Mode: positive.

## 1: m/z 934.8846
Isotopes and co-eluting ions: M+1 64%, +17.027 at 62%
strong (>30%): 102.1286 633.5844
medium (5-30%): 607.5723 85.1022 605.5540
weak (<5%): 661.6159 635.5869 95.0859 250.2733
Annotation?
The ion is C59H116NO6+. (p = 0.98). Observed at 18.3 min. CE 25.
Annotated peaks: 633.5844 C41H77O4+; 607.5723 C39H75O4+; 605.5540 C39H73O4+; 85.1022 C6H13+

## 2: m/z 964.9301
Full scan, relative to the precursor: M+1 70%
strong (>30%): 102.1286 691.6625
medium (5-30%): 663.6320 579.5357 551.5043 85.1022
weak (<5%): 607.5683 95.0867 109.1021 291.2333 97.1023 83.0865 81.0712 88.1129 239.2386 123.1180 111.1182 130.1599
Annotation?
The ion is best explained as C61H122NO6+. Observed at 19.5 min. CE 25.
Annotated peaks: 663.6320 C43H83O4+; 102.1286 C6H16N+; 95.0867 C7H11+; 85.1022 C6H13+

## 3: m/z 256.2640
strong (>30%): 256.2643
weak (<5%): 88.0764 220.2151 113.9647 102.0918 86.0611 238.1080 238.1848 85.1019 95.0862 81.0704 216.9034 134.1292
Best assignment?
The ion is C16H34NO+. (p = 0.92). Observed at 19.3 min. CE 25.
Annotated peaks: 256.2643 precursor; 102.0918 C5H12NO+ (loss of C11H22); 95.0862 C7H11+ (loss of C9H23NO); 88.0764 C4H10NO+ (loss of C12H24); 86.0611 C4H8NO+ (loss of C12H26); 85.1019 C6H13+ (loss of C10H21NO); 81.0704 C6H9+ (loss of C10H25NO)

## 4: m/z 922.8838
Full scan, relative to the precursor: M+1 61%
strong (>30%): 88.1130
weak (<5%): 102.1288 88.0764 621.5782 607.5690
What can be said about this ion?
The ion is C58H116NO6+. Class: Glycerolipids. (p = 0.97). Observed at 18.9 min. CE 25.

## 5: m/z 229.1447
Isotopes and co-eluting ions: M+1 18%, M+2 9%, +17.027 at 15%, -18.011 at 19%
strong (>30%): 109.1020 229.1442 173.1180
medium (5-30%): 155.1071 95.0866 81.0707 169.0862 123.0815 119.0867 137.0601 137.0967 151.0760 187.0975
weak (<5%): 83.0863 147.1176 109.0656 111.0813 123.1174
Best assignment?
Ion C12H21O4+, likely [M+H]+ of C12H20O4; structure open. (p = 0.75). Observed at 19.4 min. CE 25.
Annotated peaks: 229.1442 precursor; 187.0975 C9H15O4+ (loss of C3H6); 173.1180 C9H17O3+ (loss of C3H4O); 155.1071 C9H15O2+ (loss of C3H6O2); 151.0760 C9H11O2+ (loss of C3H10O2); 147.1176 C11H15+ (loss of CH6O4); 137.0967 C9H13O+ (loss of C3H8O3); 123.1174 C9H15+ (loss of C3H6O4); 123.0815 C8H11O+ (loss of C4H10O3); 119.0867 C9H11+ (loss of C3H10O4); 111.0813 C7H11O+ (loss of C5H10O3); 109.1020 C8H13+ (loss of C4H8O4); 109.0656 C7H9O+ (loss of C5H12O3); 95.0866 C7H11+ (loss of C5H10O4); 83.0863 C6H11+ (loss of C6H10O4); 81.0707 C6H9+ (loss of C6H12O4)

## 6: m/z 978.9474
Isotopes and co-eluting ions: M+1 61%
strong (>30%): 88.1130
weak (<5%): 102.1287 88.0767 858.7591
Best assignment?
The ion is C62H124NO6+. Class: Glycerolipids. (p = 0.96). Observed at 19.4 min. CE 25.

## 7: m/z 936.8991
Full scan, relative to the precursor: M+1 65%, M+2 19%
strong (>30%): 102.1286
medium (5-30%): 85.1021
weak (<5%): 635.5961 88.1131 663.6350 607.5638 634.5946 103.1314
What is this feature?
The ion is C59H118NO6+. Class: Glycerolipids. (p = 0.99). Observed at 18.8 min. CE 25.
Annotated peaks: 85.1021 C6H13+

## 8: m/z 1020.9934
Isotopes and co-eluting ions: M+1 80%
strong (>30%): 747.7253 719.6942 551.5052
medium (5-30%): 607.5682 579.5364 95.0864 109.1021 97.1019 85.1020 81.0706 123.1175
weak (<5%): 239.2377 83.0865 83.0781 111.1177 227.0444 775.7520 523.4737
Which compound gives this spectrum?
Lipid: TG 62:0 (C65H126O6, [M+NH4]+). Observed at 18.5 min. CE 25.
Annotated peaks: 123.1175 C9H15+; 109.1021 C8H13+; 97.1019 C7H13+; 95.0864 C7H11+; 85.1020 C6H13+; 81.0706 C6H9+

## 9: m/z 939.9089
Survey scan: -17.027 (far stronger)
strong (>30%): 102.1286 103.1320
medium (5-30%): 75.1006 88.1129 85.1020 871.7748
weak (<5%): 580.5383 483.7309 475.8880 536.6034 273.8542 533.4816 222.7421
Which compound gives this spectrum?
The ion is C58H119N2O6+. Another ion of the same compound would help confirm this. (p = 0.97). Observed at 19.3 min. CE 25.
Annotated peaks: 102.1286 C6H16N+; 88.1129 C5H14N+; 85.1020 C6H13+

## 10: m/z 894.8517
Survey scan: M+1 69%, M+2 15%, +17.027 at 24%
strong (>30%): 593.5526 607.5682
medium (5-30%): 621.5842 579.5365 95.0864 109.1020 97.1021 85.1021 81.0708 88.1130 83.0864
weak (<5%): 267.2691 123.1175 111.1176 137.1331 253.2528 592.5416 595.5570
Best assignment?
triacylglycerol; TG 53:0; C56H108O6; [M+NH4]+. Observed at 19.3 min. CE 25.
Annotated peaks: 123.1175 C9H15+; 109.1020 C8H13+; 97.1021 C7H13+; 95.0864 C7H11+; 88.1130 C5H14N+; 85.1021 C6H13+; 83.0864 C6H11+; 81.0708 C6H9+

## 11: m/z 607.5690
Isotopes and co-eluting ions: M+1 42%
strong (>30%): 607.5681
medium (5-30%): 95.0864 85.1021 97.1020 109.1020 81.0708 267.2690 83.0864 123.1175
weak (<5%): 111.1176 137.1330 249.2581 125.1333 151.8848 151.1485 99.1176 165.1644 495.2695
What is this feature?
The ion is C39H75O4+. (p = 1.00) Co-elutes with scan 10, which gives this ion as a fragment: possibly formed in the source. Observed at 19.3 min. CE 25.
Annotated peaks: 607.5681 precursor; 165.1644 C12H21+; 151.1485 C11H19+; 137.1330 C10H17+; 125.1333 C9H17+; 123.1175 C9H15+; 111.1176 C8H15+; 109.1020 C8H13+; 99.1176 C7H15+; 97.1020 C7H13+; 95.0864 C7H11+; 85.1021 C6H13+; 83.0864 C6H11+; 81.0708 C6H9+

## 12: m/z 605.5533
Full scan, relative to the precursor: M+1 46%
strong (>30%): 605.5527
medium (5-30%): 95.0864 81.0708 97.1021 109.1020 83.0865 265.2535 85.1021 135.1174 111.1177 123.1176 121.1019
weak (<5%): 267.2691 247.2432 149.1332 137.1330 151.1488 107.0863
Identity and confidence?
The ion is C39H73O4+. Class: Glycerolipids. (p = 1.00). Observed at 19.2 min. CE 25.
Annotated peaks: 605.5527 precursor; 247.2432 C18H31+; 151.1488 C11H19+; 149.1332 C11H17+; 137.1330 C10H17+; 135.1174 C10H15+; 123.1176 C9H15+; 121.1019 C9H13+; 111.1177 C8H15+; 109.1020 C8H13+; 107.0863 C8H11+; 97.1021 C7H13+; 95.0864 C7H11+; 85.1021 C6H13+; 83.0865 C6H11+; 81.0708 C6H9+

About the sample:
Organism: Mus musculus
MS platform: Thermo Q Exactive Plus Orbitrap
This injection: genotype: LBP overexpression knock-in (LBP KI/KI); method: positive mode, reversed phase C18; time: 16 weeks; material: liver; treatment: normal diet; chromatography: Reversed phase; ACQUITY UPLC CSH C18 (100 x 2.1mm,1.7um)
Data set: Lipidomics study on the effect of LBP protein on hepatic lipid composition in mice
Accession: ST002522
